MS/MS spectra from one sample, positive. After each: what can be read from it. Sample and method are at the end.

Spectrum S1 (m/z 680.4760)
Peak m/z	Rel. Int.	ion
84.044	0.22
95.085	0.07	C7H11+
101.070	0.11
102.055	0.14
107.085	0.07	C8H11+
109.100	0.07	C8H13+
121.100	0.06	C9H13+
129.065	0.69
130.049	0.55
130.068	0.13
135.116	0.07	C10H15+
147.075	0.57
170.116	0.08
259.204	0.18	C18H27O+
260.207	0.20
277.214	0.22
278.218	0.15
439.200	0.09	C26H32O4P+
495.263	0.69	C30H40O4P+
551.325	1.00	C34H48O4P+
607.387	0.77	C38H56O4P+ (C4H11N lost)
663.449	0.24	C42H64O4P+ (NH3 lost)
Ion formula C42H67NO4P+; adduct and structure open. This ion alone may not settle the call. Elutes at 8.4 min. Energy setting: 27.

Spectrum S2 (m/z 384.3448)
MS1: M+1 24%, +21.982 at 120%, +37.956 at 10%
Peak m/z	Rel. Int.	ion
81.069	0.19	C6H9+
83.085	0.30	C6H11+
95.085	0.24	C7H11+
97.064	0.10	C6H9O+
97.101	0.36	C7H13+
100.075	0.12	C5H10NO+
109.101	0.19	C8H13+
111.116	0.26	C8H15+
114.091	0.18	C6H12NO+
121.100	0.16	C9H13+
123.116	0.16	C9H15+
128.106	0.12	C7H14NO+
135.116	0.24	C10H15+
149.132	0.27	C11H17+
163.147	0.17	C12H19+
174.184	0.20	C10H24NO+
202.215	0.25	C12H28NO+
230.246	0.25	C14H32NO+
303.303	0.58	C22H39+ (CH7NO3 lost)
321.313	0.54	C22H41O+ (CH5NO2 lost)
338.339	1.00	C22H44NO+ (CH2O2 lost)
367.354	0.41
C23H46NO3+; most likely C23H45NO3 as [M+H]+. No structure assigned. Elutes at 8.4 min. Energy setting: 27.
Possible structures for C23H45NO3 [M+H]+ (probability): 0.14 23-amino-23-oxotricosanoic acid, NC(=O)CCCCCCCCCCCCCCCCCCCCCC(=O)O; 0.86 none of these

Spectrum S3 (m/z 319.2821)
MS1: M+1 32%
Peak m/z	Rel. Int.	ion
83.085	0.24	C6H11+
85.101	0.53	C6H13+
97.101	0.20	C7H13+
99.087	0.07
103.075	1.00	C5H11O2+
113.901	0.07
182.879	0.06
C18H39O4+; most likely C18H38O4 as [M+H]+. No structure assigned. Elutes at 8.5 min. Energy setting: 27.
Possible structures for C18H38O4 [M+H]+ (probability): 0.11 1-[2-[2-(2-methoxyethoxy)ethoxy]ethoxy]undecane, CCCCCCCCCCCOCCOCCOCCOC; 0.89 none of these

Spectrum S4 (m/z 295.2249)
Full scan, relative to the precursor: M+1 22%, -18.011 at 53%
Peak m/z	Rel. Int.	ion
81.070	0.60	C6H9+
83.085	0.39	C6H11+
90.976	0.37
91.054	0.27	C7H7+
93.069	0.61	C7H9+
95.085	0.63	C7H11+
97.101	0.61	C7H13+
99.080	0.42	C6H11O+
105.070	0.35	C8H9+
107.085	0.66	C8H11+
109.101	0.52	C8H13+
119.085	0.35	C9H11+
121.100	0.49	C9H13+
125.095	0.62	C8H13O+
133.100	0.54	C10H13+
135.116	0.44	C10H15+
147.116	0.39	C11H15+
149.132	0.34	C11H17+
151.111	0.73	C10H15O+
161.131	0.33	C12H17+
163.111	0.26	C11H15O+
277.214	1.00	C18H29O2+ (H2O lost)
Best ion formula, uncertain: C18H31O3+. Elutes at 8.5 min. Energy setting: 27.

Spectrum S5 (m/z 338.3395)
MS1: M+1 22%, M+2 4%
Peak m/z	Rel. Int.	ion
81.070	0.41	C6H9+
83.085	0.75	C6H11+
85.101	0.22	C6H13+
95.085	0.65	C7H11+
97.064	0.22	C6H9O+
97.101	1.00	C7H13+
100.075	0.33	C5H10NO+
107.085	0.26	C8H11+
109.101	0.46	C8H13+
111.080	0.33	C7H11O+
111.116	0.56	C8H15+
114.091	0.43	C6H12NO+
121.101	0.49	C9H13+
123.116	0.33	C9H15+
125.095	0.26	C8H13O+
128.106	0.26	C7H14NO+
135.116	0.69	C10H15+
149.132	0.51	C11H17+
163.147	0.38	C12H19+
303.303	0.55	C22H39+ (H2O + NH3 lost)
321.313	0.51	C22H41O+ (NH3 lost)
338.340	0.77	C22H44NO+ precursor
Ion formula C22H44NO+; adduct and structure open. Possibly formed in the source. Elutes at 8.5 min. Energy setting: 27.

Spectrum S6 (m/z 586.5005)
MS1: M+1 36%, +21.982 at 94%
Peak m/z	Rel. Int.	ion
81.070	0.07	C6H9+
95.085	0.10	C7H11+
99.080	0.07	C6H11O+
109.101	0.08	C8H13+
121.100	0.06	C9H13+
135.116	0.07	C10H15+
151.111	0.10	C10H15O+
155.106	0.07	C9H15O2+
161.131	0.11	C12H17+
171.101	0.06	C9H15O3+
173.116	0.06	C9H17O3+
179.142	0.08	C12H19O+
189.111	0.11	C9H17O4+
239.235	0.09	C16H31O+
241.193	0.09	C18H25+
249.220	0.08	C17H29O+
256.262	0.13	C16H34NO+
259.204	0.09	C18H27O+
277.214	1.00	C18H29O2+
284.293	0.20	C18H38NO+
285.296	0.06
295.225	0.47	C18H31O3+
Ion formula C34H68NO6+; adduct and structure open. Elutes at 8.5 min. Energy setting: 27.

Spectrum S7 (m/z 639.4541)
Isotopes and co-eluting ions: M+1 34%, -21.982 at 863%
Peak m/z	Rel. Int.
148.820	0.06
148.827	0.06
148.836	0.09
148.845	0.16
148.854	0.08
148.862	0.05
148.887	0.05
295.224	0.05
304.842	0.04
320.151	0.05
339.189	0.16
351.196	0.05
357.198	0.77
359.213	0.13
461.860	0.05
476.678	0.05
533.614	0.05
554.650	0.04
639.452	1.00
Unknown. Elutes at 8.5 min. Energy setting: 27.

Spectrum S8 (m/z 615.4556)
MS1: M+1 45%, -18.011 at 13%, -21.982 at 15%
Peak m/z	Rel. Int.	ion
89.059	0.01
91.054	0.02	C7H7+
133.100	0.35	C10H13+
147.080	0.06	C10H11O+
149.095	0.01
153.090	0.01
195.098	0.04	C9H16NaO3+
235.129	0.09	C12H20NaO3+
303.227	0.02	C18H32NaO2+
317.207	0.02	C18H30NaO3+
321.238	0.02	C18H34NaO3+
333.201	0.05	C18H30NaO4+
335.217	0.39	C18H32NaO4+
597.445	0.03	C36H62NaO5+ (H2O lost)
615.455	1.00	C36H64NaO6+ precursor
C36H64NaO6+; most likely C36H64O6 as [M+Na]+. No structure assigned. Elutes at 8.6 min. Energy setting: 27.
Possible structures for C36H64O6 [M+Na]+ (probability): 0.07 CCCCCCCCC=CCCCCCCC(OC(=O)CCCCCCCC=CCCCCCCCC(=O)O)C(=O)O; 0.04 12-(12-hydroxy-2-oxooctadec-9-enoyl)oxyoctadec-9-enoic acid, CCCCCCC(O)CC=CCCCCCCC(=O)C(=O)OC(CC=CCCCCCCCC(=O)O)CCCCCC; 0.89 none of these

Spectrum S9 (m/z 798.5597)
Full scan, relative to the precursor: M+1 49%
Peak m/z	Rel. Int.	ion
86.096	0.03
184.072	1.00	C5H15NO4P+
798.559	0.02	C44H81NO9P+ precursor
[M+H]+ of PC 36:4;O, C44H80NO9P. Elutes at 8.6 min. Energy setting: 27.

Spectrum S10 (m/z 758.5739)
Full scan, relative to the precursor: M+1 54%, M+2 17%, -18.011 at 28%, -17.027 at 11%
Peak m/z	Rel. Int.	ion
81.069	0.12	C6H9+
95.085	0.13	C7H11+
109.101	0.09	C8H13+
121.100	0.07	C9H13+
123.116	0.08	C9H15+
125.095	0.05	C8H13O+
135.116	0.06	C10H15+
137.132	0.06	C10H17+
147.116	0.04	C11H15+
149.131	0.04	C11H17+
165.126	0.04	C11H17O+
184.072	0.95	C5H15NO4P+
185.116	0.05	C10H17O3+
189.111	0.07	C9H17O4+
243.209	0.07	C18H27+
261.219	0.16	C18H29O+
265.250	0.12	C18H33O+
279.230	1.00	C18H31O2+
297.240	0.14	C18H33O3+
317.245	0.06	C21H33O2+
599.499	0.38	C39H67O4+
617.504	0.11	C39H70O3P+
Level 3: PC 34:2 | C42H80NO8P | [M+H]+. Elutes at 8.6 min. Energy setting: 27.

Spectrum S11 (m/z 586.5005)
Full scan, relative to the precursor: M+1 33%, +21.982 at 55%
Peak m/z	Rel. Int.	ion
81.069	0.07	C6H9+
95.085	0.09	C7H11+
99.080	0.08	C6H11O+
125.095	0.11	C8H13O+
133.100	0.09	C10H13+
135.116	0.07	C10H15+
149.132	0.16	C11H17+
151.111	0.11	C10H15O+
159.116	0.06	C12H15+
161.131	0.12	C12H17+
171.100	0.13	C9H15O3+
177.126	0.13	C12H17O+
179.142	0.11	C12H19O+
189.111	0.25	C9H17O4+
195.137	0.34	C12H19O2+
241.194	0.08	C18H25+
256.262	0.14	C16H34NO+
259.204	0.10	C18H27O+
277.214	1.00	C18H29O2+
284.293	0.11	C18H38NO+
285.296	0.10
295.225	0.33	C18H31O3+
C34H68NO6+; most likely C34H64O6 as [M+NH4]+. No structure assigned. Likely class: Fatty Acyls. Elutes at 8.7 min. Energy setting: 27.

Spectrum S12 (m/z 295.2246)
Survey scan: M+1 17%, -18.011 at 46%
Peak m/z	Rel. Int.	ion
81.069	0.70	C6H9+
83.085	0.46	C6H11+
93.069	0.71	C7H9+
95.085	0.65	C7H11+
97.101	0.70	C7H13+
99.080	0.68	C6H11O+
105.069	0.41	C8H9+
107.085	0.82	C8H11+
109.101	0.39	C8H13+
119.085	0.43	C9H11+
121.100	0.44	C9H13+
125.095	0.74	C8H13O+
133.100	0.44	C10H13+
135.116	0.54	C10H15+
147.116	0.43	C11H15+
149.131	0.43	C11H17+
151.111	1.00	C10H15O+
161.132	0.44	C12H17+
163.111	0.41	C11H15O+
165.126	0.33	C11H17O+
179.142	0.61	C12H19O+
277.214	0.98	C18H29O2+ (H2O lost)
Ion formula C18H31O3+; adduct and structure open. Elutes at 8.7 min. Energy setting: 27.

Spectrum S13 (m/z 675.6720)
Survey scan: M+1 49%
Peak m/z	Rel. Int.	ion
81.070	0.04	C6H9+
83.085	0.07	C6H11+
95.085	0.07	C7H11+
97.101	0.10	C7H13+
100.075	0.03
109.101	0.06	C8H13+
111.116	0.07	C8H15+
114.091	0.05	C6H12NO+
121.101	0.04	C9H13+
123.116	0.05	C9H15+
125.132	0.03
128.106	0.04
135.116	0.07	C10H15+
142.122	0.03
149.132	0.07	C11H17+
163.147	0.04	C12H19+
177.163	0.03
184.169	0.03
226.215	0.03
303.303	0.27	C22H39+
321.313	0.37	C22H41O+
338.340	1.00	C22H44NO+
Ion formula C44H87N2O2+; adduct and structure open. Elutes at 8.7 min. Energy setting: 27.

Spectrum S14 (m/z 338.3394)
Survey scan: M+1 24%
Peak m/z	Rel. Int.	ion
81.069	0.47	C6H9+
83.085	0.78	C6H11+
85.101	0.22	C6H13+
95.085	0.67	C7H11+
97.064	0.25	C6H9O+
97.101	1.00	C7H13+
100.075	0.33	C5H10NO+
107.085	0.27	C8H11+
109.101	0.49	C8H13+
111.080	0.29	C7H11O+
111.116	0.49	C8H15+
114.091	0.40	C6H12NO+
121.100	0.49	C9H13+
123.116	0.27	C9H15+
125.095	0.23	C8H13O+
128.106	0.24	C7H14NO+
135.116	0.59	C10H15+
149.132	0.48	C11H17+
163.147	0.27	C12H19+
303.303	0.54	C22H39+ (H2O + NH3 lost)
321.313	0.46	C22H41O+ (NH3 lost)
338.339	0.77	C22H44NO+ precursor
Ion formula C22H44NO+; adduct and structure open. Possibly formed in the source. Elutes at 8.7 min. Energy setting: 27.

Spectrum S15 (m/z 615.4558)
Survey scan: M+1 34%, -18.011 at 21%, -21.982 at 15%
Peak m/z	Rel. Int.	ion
81.069	0.01
89.059	0.02
91.054	0.02	C7H7+
95.085	0.01
133.100	0.29	C10H13+
134.088	0.01
147.079	0.05	C10H11O+
153.090	0.01
177.110	0.01
195.098	0.07	C9H16NaO3+
235.129	0.09	C12H20NaO3+
278.217	0.01
303.227	0.03	C18H32NaO2+
317.206	0.04	C18H30NaO3+
321.238	0.05
333.201	0.10	C18H30NaO4+
335.217	0.42	C18H32NaO4+
597.444	0.02	C36H62NaO5+ (H2O lost)
615.455	1.00	C36H64NaO6+ precursor
C36H64NaO6+; most likely C36H64O6 as [M+Na]+. No structure assigned. Likely class: Fatty Acyls. Elutes at 8.7 min. Energy setting: 27.
Possible structures for C36H64O6 [M+Na]+ (probability): 0.07 CCCCCCCCC=CCCCCCCC(OC(=O)CCCCCCCC=CCCCCCCCC(=O)O)C(=O)O; 0.04 12-(12-hydroxy-2-oxooctadec-9-enoyl)oxyoctadec-9-enoic acid, CCCCCCC(O)CC=CCCCCCCC(=O)C(=O)OC(CC=CCCCCCCCC(=O)O)CCCCCC; 0.89 none of these

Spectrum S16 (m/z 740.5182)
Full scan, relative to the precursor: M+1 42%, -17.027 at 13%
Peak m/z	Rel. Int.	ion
81.069	0.14	C6H9+
93.069	0.04	C7H9+
95.085	0.14	C7H11+
97.100	0.05	C7H13+
109.101	0.10	C8H13+
121.100	0.06	C9H13+
123.116	0.06	C9H15+
135.116	0.09	C10H15+
137.131	0.04
149.131	0.05	C11H17+
161.132	0.05	C12H17+
163.147	0.04
173.131	0.04
175.147	0.03
243.209	0.05	C18H27+
261.220	0.08	C18H29O+
263.235	0.04	C18H31O+
265.251	0.05	C18H33O+
279.230	0.16	C18H31O2+
317.246	0.17	C21H33O2+
339.287	0.04
599.500	1.00	C39H67O4+
phosphatidylethanolamine; PE 36:4; C41H74NO8P; [M+H]+. Sum composition; the individual chains are not resolved. Elutes at 8.7 min. Energy setting: 27.

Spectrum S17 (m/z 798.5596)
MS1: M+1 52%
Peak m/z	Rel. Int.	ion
86.096	0.03
184.072	1.00	C5H15NO4P+
798.559	0.03	C44H81NO9P+ precursor
[M+H]+ of PC 36:4;O, C44H80NO9P. Elutes at 8.7 min. Energy setting: 27.

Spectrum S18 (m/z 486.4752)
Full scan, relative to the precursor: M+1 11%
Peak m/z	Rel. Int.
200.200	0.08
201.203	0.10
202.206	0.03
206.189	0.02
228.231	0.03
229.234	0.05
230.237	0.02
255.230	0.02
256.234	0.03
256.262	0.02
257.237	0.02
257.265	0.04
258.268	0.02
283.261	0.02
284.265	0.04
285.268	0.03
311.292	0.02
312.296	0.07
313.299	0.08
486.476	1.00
Not annotated. Elutes at 8.8 min. Energy setting: 27.

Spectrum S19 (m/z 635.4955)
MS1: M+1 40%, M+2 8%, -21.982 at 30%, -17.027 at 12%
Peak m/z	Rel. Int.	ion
81.069	0.03
83.060	0.09	C4H7N2+
84.044	0.16	C4H6NO+
95.085	0.05	C7H11+
101.070	0.11	C4H9N2O+
102.054	0.06	C4H8NO2+
121.100	0.06	C9H13+
129.065	0.76	C5H9N2O2+
130.049	1.00	C5H8NO3+
135.116	0.06	C10H15+
145.100	0.04
147.076	0.72	C5H11N2O3+
147.116	0.03
149.131	0.05	C11H17+
243.209	0.08	C18H27+
261.220	0.28	C18H29O+
278.246	0.03
327.230	0.05	C22H31O2+
344.256	0.04	C22H34NO2+
389.277	0.03
390.261	0.06	C23H36NO4+
407.288	0.10	C23H39N2O4+
C37H67N2O6+; most likely C37H66N2O6 as [M+H]+. No structure assigned. Elutes at 8.8 min. Energy setting: 27.
Possible structures for C37H66N2O6 [M+H]+ (probability): 0.17 CCCCCC=CCC=CC(CCCCCCC(=O)NC(CCC(N)=O)C(=O)O)OC(=O)CCCCCCCCCCCCC (in silico); 0.05 CCC=CCC=CC(CCCCCCCCCC(=O)NC(CCC(N)=O)C(=O)O)OC(=O)CCCCCCCCCCCCC (in silico); 0.78 none of these

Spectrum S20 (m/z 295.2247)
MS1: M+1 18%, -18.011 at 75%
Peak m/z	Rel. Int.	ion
81.070	0.65	C6H9+
83.085	0.40	C6H11+
91.054	0.30	C7H7+
93.069	0.78	C7H9+
95.085	0.78	C7H11+
97.101	0.91	C7H13+
99.080	0.58	C6H11O+
105.069	0.35	C8H9+
107.085	0.81	C8H11+
109.101	0.54	C8H13+
111.080	0.35	C7H11O+
119.085	0.50	C9H11+
121.100	0.60	C9H13+
125.095	0.79	C8H13O+
133.100	0.46	C10H13+
135.116	0.61	C10H15+
147.116	0.42	C11H15+
151.111	1.00	C10H15O+
161.131	0.55	C12H17+
163.111	0.42	C11H15O+
179.142	0.57	C12H19O+
277.214	0.96	C18H29O2+ (H2O lost)
Ion formula C18H31O3+; adduct and structure open. Likely class: Fatty Acyls. Elutes at 8.8 min. Energy setting: 27.

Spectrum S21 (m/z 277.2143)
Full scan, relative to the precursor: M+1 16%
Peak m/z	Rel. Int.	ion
79.054	0.37	C6H7+
81.069	0.48	C6H9+
91.054	0.22	C7H7+
93.069	0.95	C7H9+
95.049	0.15	C6H7O+
95.085	0.48	C7H11+
105.069	0.25	C8H9+
107.085	0.71	C8H11+
109.101	0.23	C8H13+
111.080	0.14	C7H11O+
119.085	0.24	C9H11+
121.100	0.63	C9H13+
133.100	0.28	C10H13+
135.116	0.78	C10H15+
147.116	0.38	C11H15+
149.132	0.34	C11H17+
159.116	0.15	C12H15+
161.131	0.19	C12H17+
175.147	0.20	C13H19+
177.126	0.13	C12H17O+
235.186	0.17
277.214	1.00	C18H29O2+ precursor
Ion formula C18H29O2+; adduct and structure open. Possibly formed in the source. Co-elutes with S20, which gives this ion as a fragment: possibly formed in the source. Elutes at 8.8 min. Energy setting: 27.

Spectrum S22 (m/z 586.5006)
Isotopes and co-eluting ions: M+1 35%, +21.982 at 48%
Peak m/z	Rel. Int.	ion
81.069	0.11	C6H9+
95.085	0.08	C7H11+
99.080	0.11	C6H11O+
125.095	0.10	C8H13O+
133.100	0.08	C10H13+
135.116	0.08	C10H15+
149.132	0.17	C11H17+
151.111	0.11	C10H15O+
159.116	0.06	C12H15+
161.132	0.12	C12H17+
171.100	0.11	C9H15O3+
177.126	0.17	C12H17O+
179.142	0.10	C12H19O+
189.111	0.22	C9H17O4+
195.137	0.50	C12H19O2+
213.147	0.10	C12H21O3+
239.235	0.07	C16H31O+
241.193	0.07	C18H25+
256.261	0.07	C16H34NO+
259.204	0.09	C18H27O+
277.214	1.00	C18H29O2+
295.225	0.34	C18H31O3+
C34H68NO6+; most likely C34H64O6 as [M+NH4]+. No structure assigned. Elutes at 8.8 min. Energy setting: 27.

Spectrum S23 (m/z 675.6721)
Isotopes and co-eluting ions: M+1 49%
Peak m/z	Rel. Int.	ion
81.070	0.04
83.085	0.06	C6H11+
95.085	0.07	C7H11+
97.101	0.09	C7H13+
109.101	0.05	C8H13+
111.116	0.06	C8H15+
114.091	0.04	C6H12NO+
121.100	0.03
123.116	0.04	C9H15+
125.132	0.03
128.106	0.03
135.116	0.06	C10H15+
137.132	0.03
142.122	0.03
149.132	0.05	C11H17+
163.147	0.04
177.163	0.03
240.231	0.03
303.303	0.24	C22H39+
321.313	0.35	C22H41O+
338.236	0.03
338.339	1.00	C22H44NO+
Ion formula C44H87N2O2+; adduct and structure open. Elutes at 8.8 min. Energy setting: 27.

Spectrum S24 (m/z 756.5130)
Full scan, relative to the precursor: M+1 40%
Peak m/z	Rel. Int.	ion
81.069	0.08	C6H9+
93.069	0.05	C7H9+
95.085	0.07	C7H11+
105.069	0.03
107.085	0.03
109.100	0.05	C8H13+
121.100	0.06	C9H13+
123.116	0.03
135.116	0.09	C10H15+
147.115	0.04
149.131	0.05	C11H17+
161.131	0.03
179.142	0.27	C12H19O+
184.072	0.29	C5H15NO4P+
277.214	0.31	C18H29O2+
279.230	0.05	C18H31O2+
295.224	0.04
337.271	0.06	C21H37O3+
351.251	0.04
491.369	0.03
597.484	0.12
615.494	1.00	C39H67O5+
Ion formula C41H75NO9P+; adduct and structure open. Likely class: Glycerophospholipids. Elutes at 8.8 min. Energy setting: 27.

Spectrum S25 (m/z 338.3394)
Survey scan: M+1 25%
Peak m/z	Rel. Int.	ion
81.069	0.45	C6H9+
83.085	0.78	C6H11+
85.101	0.23	C6H13+
95.085	0.67	C7H11+
97.064	0.25	C6H9O+
97.101	1.00	C7H13+
100.075	0.35	C5H10NO+
107.085	0.23	C8H11+
109.101	0.46	C8H13+
111.080	0.29	C7H11O+
111.116	0.48	C8H15+
114.091	0.38	C6H12NO+
121.100	0.46	C9H13+
123.116	0.30	C9H15+
125.095	0.23	C8H13O+
128.106	0.23	C7H14NO+
135.116	0.56	C10H15+
149.132	0.45	C11H17+
163.147	0.26	C12H19+
303.303	0.49	C22H39+ (H2O + NH3 lost)
321.313	0.44	C22H41O+ (NH3 lost)
338.339	0.78	C22H44NO+ precursor
Ion formula C22H44NO+; adduct and structure open. Likely class: Fatty Acyls. Possibly formed in the source. Elutes at 8.8 min. Energy setting: 27.

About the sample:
Organism or sample type: Helicoverpa armigera
Mass spectrometer: Thermo Fusion Tribrid Orbitrap
Study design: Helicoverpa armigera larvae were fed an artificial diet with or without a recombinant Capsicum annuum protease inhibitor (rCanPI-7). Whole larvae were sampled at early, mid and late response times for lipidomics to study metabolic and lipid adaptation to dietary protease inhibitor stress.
Method: positive mode
Time: mid response (12-24 h)
Material: whole larvae
Treatment: artificial diet (control)
Medium: artificial diet
Title: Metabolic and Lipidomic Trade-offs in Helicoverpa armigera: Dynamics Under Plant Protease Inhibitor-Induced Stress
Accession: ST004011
